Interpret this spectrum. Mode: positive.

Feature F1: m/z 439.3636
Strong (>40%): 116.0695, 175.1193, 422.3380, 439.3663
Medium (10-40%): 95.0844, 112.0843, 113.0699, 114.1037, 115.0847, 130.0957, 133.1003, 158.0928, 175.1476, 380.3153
C24H46N4O3, [M+H]+: FA 18:1 amide of arginine or an isomer (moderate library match). The chain is known only by its carbons and double bonds. Class: N-acyl amide. Eluted at 412 s.
Fragment ions: 133.1003 = C10H13+; 158.0928 = C6H12N3O2+; 175.1193 = C6H15N4O2+; 380.3153 = C23H42NO3+; 422.3380 = C24H44N3O3+; 439.3663 = C24H47N4O3+ precursor

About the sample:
Organism: Mus musculus
MS platform: maXis
Preparation in this study: Tissue and swab extracts in ethanol-water (9:1) or methanol-water (1:1) with sulfa drug internal standards; reverse phase C18 LC-MS, ESI positive, maXis impact HD QTOF.
Extract: methanol-water (1:1)
Genotype: germ free
Health: healthy
Method: extraction methanol-water (1:1); C18 positive ESI
Sex: female
Dataset: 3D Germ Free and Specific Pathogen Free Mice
